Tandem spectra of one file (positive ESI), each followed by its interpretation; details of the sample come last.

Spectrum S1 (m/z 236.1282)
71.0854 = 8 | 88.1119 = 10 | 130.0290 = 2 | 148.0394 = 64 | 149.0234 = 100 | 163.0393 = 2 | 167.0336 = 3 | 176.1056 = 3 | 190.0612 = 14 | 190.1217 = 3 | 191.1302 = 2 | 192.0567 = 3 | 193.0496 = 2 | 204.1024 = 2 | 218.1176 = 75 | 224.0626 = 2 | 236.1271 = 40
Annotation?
Fragment formulas: 218.1176 C13H16NO2+, 149.0234 C8H5O3+, 148.0394 C8H6NO2+. C13H18NO3+; most likely C13H17NO3 as [M+H]+. No structure assigned. Class: Benzene and substituted derivatives. Confidence 0.99. Observed at 9.1 min.
Possible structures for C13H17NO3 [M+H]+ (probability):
  2-(2-methylbutylcarbamoyl)benzoic acid, CCC(C)CNC(=O)c1ccccc1C(=O)O: 0.20
  2-(3-methylbutylcarbamoyl)benzoic acid, CC(C)CCNC(=O)c1ccccc1C(=O)O: 0.05
  not listed: 0.75

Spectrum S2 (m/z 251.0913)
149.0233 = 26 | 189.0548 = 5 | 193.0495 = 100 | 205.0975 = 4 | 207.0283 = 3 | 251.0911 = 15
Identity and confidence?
The ion is C13H15O5+. Class: Benzene and substituted derivatives. Confidence 0.99. Observed at 9.6 min.

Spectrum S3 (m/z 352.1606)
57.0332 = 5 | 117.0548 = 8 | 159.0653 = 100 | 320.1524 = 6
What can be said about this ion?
C14H26NO9+; most likely C14H22O9 as [M+NH4]+. No structure assigned. Confidence 0.98. Observed at 9.5 min.
Possible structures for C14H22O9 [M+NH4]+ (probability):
  [2-acetyloxy-3-(2,3-diacetyloxypropoxy)propyl] acetate, CC(=O)OCC(COCC(COC(C)=O)OC(C)=O)OC(C)=O: 0.19
  CC(=O)OCC(COC(C)=O)OC(COC(C)=O)COC(C)=O: 0.11
  CC(=O)OCC(COC(C)=O)OCC(COC(C)=O)OC(C)=O: 0.04
  not listed: 0.66

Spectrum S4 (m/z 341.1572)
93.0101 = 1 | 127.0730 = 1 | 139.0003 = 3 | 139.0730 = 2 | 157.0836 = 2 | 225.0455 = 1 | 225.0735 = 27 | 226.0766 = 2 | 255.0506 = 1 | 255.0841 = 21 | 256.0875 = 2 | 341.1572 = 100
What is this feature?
C15H26NaO7+; most likely C15H26O7 as [M+Na]+. No structure assigned. Class: Fatty Acyls. Confidence 1.00. Observed at 9.2 min.
Possible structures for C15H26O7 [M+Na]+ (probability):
  CCC(CO)(CO)COC(=O)C=CC(=O)OCC(C)(C)CO (in silico): 0.11
  not listed: 0.89

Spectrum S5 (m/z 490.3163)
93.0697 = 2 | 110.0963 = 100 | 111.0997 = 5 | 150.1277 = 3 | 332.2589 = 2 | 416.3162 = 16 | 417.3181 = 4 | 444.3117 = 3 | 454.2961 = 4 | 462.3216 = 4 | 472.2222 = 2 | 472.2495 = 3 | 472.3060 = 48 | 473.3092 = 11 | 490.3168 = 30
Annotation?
The ion is C28H44NO6+. Confidence 1.00. Observed at 9.6 min.

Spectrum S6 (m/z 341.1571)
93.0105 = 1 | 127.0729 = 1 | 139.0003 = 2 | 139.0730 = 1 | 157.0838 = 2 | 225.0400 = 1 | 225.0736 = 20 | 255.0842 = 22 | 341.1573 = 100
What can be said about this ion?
C15H26NaO7+; most likely C15H26O7 as [M+Na]+. No structure assigned. Confidence 1.00. Observed at 9.1 min.
Possible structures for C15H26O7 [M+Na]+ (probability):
  CCC(CO)(CO)COC(=O)C=CC(=O)OCC(C)(C)CO (in silico): 0.11
  not listed: 0.89

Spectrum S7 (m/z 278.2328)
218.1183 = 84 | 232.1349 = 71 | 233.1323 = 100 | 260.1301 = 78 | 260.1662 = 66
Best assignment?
No confident match or formula. Observed at 9.6 min.

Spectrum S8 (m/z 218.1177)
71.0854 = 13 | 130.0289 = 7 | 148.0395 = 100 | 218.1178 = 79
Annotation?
Fragments: 148.0395 C8H6NO2+, 71.0854 C5H11+. The ion is C13H16NO2+. Confidence 1.00. Observed at 9.4 min.
Possible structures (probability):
  2-pentylisoindole-1,3-dione, CCCCCN1C(=O)c2ccccc2C1=O as [M+H]+: 0.17
  2-(2,2-dimethylpropyl)isoindole-1,3-dione, CC(C)(C)CN1C(=O)c2ccccc2C1=O as [M+H]+: 0.05
  2-[(2S)-2-methylbutyl]isoindole-1,3-dione, CCC(C)CN1C(=O)c2ccccc2C1=O as [M+H]+: 0.05
  2-(3-methylbutyl)isoindole-1,3-dione, CC(C)CCN1C(=O)c2ccccc2C1=O as [M+H]+: 0.05
  2-(3-methylbutylcarbamoyl)benzoic acid, CC(C)CCNC(=O)c1ccccc1C(=O)O as [M+H-H2O]+: 0.03
  not listed: 0.65

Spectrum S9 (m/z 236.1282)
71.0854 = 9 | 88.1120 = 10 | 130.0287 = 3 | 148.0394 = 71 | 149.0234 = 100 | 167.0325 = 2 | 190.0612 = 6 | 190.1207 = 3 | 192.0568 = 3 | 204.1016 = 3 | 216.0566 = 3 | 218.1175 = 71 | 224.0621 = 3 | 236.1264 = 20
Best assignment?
C13H18NO3+; most likely C13H17NO3 as [M+H]+. No structure assigned. Class: Benzene and substituted derivatives. Confidence 0.99. Observed at 9.0 min.
Possible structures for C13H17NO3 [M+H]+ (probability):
  2-(2-methylbutylcarbamoyl)benzoic acid, CCC(C)CNC(=O)c1ccccc1C(=O)O: 0.20
  2-(3-methylbutylcarbamoyl)benzoic acid, CC(C)CCNC(=O)c1ccccc1C(=O)O: 0.05
  not listed: 0.75

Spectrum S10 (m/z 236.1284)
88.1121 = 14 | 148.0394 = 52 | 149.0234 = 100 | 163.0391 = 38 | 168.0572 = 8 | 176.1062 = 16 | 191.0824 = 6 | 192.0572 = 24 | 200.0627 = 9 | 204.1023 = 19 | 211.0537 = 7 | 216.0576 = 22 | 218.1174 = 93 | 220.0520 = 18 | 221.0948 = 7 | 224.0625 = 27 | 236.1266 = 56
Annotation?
C13H18NO3+; most likely C13H17NO3 as [M+H]+. No structure assigned. Class: Benzene and substituted derivatives. Confidence 0.97. Observed at 9.4 min.
Possible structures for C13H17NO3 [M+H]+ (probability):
  2-(3-methylbutylcarbamoyl)benzoic acid, CC(C)CCNC(=O)c1ccccc1C(=O)O: 0.14
  2-(2-methylbutylcarbamoyl)benzoic acid, CCC(C)CNC(=O)c1ccccc1C(=O)O: 0.13
  not listed: 0.73

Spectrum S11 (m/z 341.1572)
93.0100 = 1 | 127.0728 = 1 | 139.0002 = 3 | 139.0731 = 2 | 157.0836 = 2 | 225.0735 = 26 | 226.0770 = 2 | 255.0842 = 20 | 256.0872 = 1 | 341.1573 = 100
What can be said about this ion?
Peaks explained: 255.0842 C10H16NaO6+, 225.0735 C9H14NaO5+, 139.0002 C4H4NaO4+. C15H26NaO7+; most likely C15H26O7 as [M+Na]+. No structure assigned. Class: Fatty Acyls. Confidence 1.00. Observed at 9.3 min.
Possible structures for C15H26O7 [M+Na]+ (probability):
  CCC(CO)(CO)COC(=O)C=CC(=O)OCC(C)(C)CO (in silico): 0.11
  not listed: 0.89

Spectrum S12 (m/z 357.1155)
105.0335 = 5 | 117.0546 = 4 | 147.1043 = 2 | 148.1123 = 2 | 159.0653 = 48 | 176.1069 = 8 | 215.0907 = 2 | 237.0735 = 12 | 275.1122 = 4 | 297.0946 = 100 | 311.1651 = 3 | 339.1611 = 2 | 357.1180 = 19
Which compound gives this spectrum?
C14H22NaO9+; most likely C14H22O9 as [M+Na]+. No structure assigned. Confidence 0.98. Observed at 9.3 min.
Possible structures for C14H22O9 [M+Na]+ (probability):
  [2-acetyloxy-3-(2,3-diacetyloxypropoxy)propyl] acetate, CC(=O)OCC(COCC(COC(C)=O)OC(C)=O)OC(C)=O: 0.43
  CC(=O)OCC(COC(C)=O)OCC(COC(C)=O)OC(C)=O: 0.13
  CC(=O)OCC(COC(C)=O)OC(COC(C)=O)COC(C)=O: 0.09
  not listed: 0.35

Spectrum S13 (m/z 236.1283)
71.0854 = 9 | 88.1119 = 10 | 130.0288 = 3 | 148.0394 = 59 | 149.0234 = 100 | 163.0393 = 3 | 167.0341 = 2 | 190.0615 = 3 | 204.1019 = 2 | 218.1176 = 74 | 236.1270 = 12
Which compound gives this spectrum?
Fragment formulas: 218.1176 C13H16NO2+, 149.0234 C8H5O3+, 148.0394 C8H6NO2+, 88.1119 C5H14N+. C13H18NO3+; most likely C13H17NO3 as [M+H]+. No structure assigned. Class: Benzene and substituted derivatives. Confidence 1.00. Observed at 9.0 min.
Possible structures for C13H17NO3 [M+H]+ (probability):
  2-(2-methylbutylcarbamoyl)benzoic acid, CCC(C)CNC(=O)c1ccccc1C(=O)O: 0.20
  2-(3-methylbutylcarbamoyl)benzoic acid, CC(C)CCNC(=O)c1ccccc1C(=O)O: 0.05
  not listed: 0.75

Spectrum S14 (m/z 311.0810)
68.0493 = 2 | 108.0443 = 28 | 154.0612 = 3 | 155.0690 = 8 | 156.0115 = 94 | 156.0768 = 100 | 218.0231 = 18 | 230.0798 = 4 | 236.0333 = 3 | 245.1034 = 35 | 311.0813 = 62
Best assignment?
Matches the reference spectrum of Sulfadimethoxine. Formula C12H14N4O4S, ion [M+H]+, structure COc1cc(NS(=O)(=O)c2ccc(N)cc2)nc(OC)n1. (Benzene and substituted derivatives). Observed at 9.1 min.

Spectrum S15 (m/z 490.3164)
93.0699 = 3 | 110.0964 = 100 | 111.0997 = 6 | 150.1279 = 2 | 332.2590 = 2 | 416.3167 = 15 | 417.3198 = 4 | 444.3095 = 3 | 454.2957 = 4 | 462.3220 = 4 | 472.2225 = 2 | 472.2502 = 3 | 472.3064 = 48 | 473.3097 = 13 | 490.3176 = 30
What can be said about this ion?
Peaks explained: 472.3064 C28H42NO5+, 454.2957 C28H40NO4+, 416.3167 C26H42NO3+, 110.0964 C7H12N+. The ion is C28H44NO6+. Confidence 1.00. Observed at 9.6 min.

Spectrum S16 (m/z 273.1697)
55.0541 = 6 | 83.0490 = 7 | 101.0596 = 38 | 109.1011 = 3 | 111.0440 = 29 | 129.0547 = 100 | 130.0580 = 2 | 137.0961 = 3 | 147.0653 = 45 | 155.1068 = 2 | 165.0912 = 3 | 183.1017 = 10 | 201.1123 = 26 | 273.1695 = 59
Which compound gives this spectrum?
Peaks explained: 147.0653 C6H11O4+, 129.0547 C6H9O3+. The ion is C14H25O5+. Confidence 0.98. Observed at 9.2 min.

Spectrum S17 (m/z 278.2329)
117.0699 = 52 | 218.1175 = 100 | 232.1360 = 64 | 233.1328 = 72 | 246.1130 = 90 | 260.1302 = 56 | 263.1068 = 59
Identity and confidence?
Unknown. Observed at 9.5 min.

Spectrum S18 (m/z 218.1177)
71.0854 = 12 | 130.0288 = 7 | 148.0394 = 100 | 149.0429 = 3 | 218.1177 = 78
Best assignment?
The ion is C13H16NO2+. Confidence 1.00. Observed at 9.4 min.
Possible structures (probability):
  2-pentylisoindole-1,3-dione, CCCCCN1C(=O)c2ccccc2C1=O as [M+H]+: 0.17
  2-(2,2-dimethylpropyl)isoindole-1,3-dione, CC(C)(C)CN1C(=O)c2ccccc2C1=O as [M+H]+: 0.05
  2-[(2S)-2-methylbutyl]isoindole-1,3-dione, CCC(C)CN1C(=O)c2ccccc2C1=O as [M+H]+: 0.05
  2-(3-methylbutyl)isoindole-1,3-dione, CC(C)CCN1C(=O)c2ccccc2C1=O as [M+H]+: 0.05
  2-(3-methylbutylcarbamoyl)benzoic acid, CC(C)CCNC(=O)c1ccccc1C(=O)O as [M+H-H2O]+: 0.03
  not listed: 0.65

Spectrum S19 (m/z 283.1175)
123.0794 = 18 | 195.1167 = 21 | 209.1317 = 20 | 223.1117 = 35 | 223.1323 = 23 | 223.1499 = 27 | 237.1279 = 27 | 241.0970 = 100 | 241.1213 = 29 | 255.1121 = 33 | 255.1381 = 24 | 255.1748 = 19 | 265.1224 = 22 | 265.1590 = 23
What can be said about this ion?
Unassigned. Observed at 9.3 min.

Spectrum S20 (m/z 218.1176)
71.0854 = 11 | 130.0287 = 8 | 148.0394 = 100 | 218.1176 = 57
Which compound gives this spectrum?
The ion is C13H16NO2+. Confidence 1.00. Observed at 9.0 min.
Possible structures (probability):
  2-pentylisoindole-1,3-dione, CCCCCN1C(=O)c2ccccc2C1=O as [M+H]+: 0.17
  2-(2,2-dimethylpropyl)isoindole-1,3-dione, CC(C)(C)CN1C(=O)c2ccccc2C1=O as [M+H]+: 0.05
  2-[(2S)-2-methylbutyl]isoindole-1,3-dione, CCC(C)CN1C(=O)c2ccccc2C1=O as [M+H]+: 0.05
  2-(3-methylbutyl)isoindole-1,3-dione, CC(C)CCN1C(=O)c2ccccc2C1=O as [M+H]+: 0.05
  2-(3-methylbutylcarbamoyl)benzoic acid, CC(C)CCNC(=O)c1ccccc1C(=O)O as [M+H-H2O]+: 0.03
  not listed: 0.65

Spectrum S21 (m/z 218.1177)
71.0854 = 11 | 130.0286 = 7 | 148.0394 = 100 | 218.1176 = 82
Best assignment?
Peaks explained: 148.0394 C8H6NO2+, 71.0854 C5H11+. The ion is C13H16NO2+. Confidence 1.00. Observed at 9.2 min.
Possible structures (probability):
  2-pentylisoindole-1,3-dione, CCCCCN1C(=O)c2ccccc2C1=O as [M+H]+: 0.17
  2-(2,2-dimethylpropyl)isoindole-1,3-dione, CC(C)(C)CN1C(=O)c2ccccc2C1=O as [M+H]+: 0.05
  2-[(2S)-2-methylbutyl]isoindole-1,3-dione, CCC(C)CN1C(=O)c2ccccc2C1=O as [M+H]+: 0.05
  2-(3-methylbutyl)isoindole-1,3-dione, CC(C)CCN1C(=O)c2ccccc2C1=O as [M+H]+: 0.05
  2-(3-methylbutylcarbamoyl)benzoic acid, CC(C)CCNC(=O)c1ccccc1C(=O)O as [M+H-H2O]+: 0.03
  not listed: 0.65

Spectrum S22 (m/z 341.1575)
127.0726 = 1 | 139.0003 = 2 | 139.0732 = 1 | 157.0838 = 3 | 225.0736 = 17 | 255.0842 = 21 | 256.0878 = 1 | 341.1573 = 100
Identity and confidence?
C15H26NaO7+; most likely C15H26O7 as [M+Na]+. No structure assigned. Class: Fatty Acyls. Confidence 1.00. Observed at 9.1 min.
Possible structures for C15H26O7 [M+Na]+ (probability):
  CCC(CO)(CO)COC(=O)C=CC(=O)OCC(C)(C)CO (in silico): 0.11
  not listed: 0.89

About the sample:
Source given for the study: environmental samples
MS platform: Q Exactive
Preparation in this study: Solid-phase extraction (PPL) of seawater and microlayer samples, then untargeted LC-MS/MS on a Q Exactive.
Material: total organic matter
Extract: solid-phase extraction (PPL)
Setting: seaspray mesocosm
Project: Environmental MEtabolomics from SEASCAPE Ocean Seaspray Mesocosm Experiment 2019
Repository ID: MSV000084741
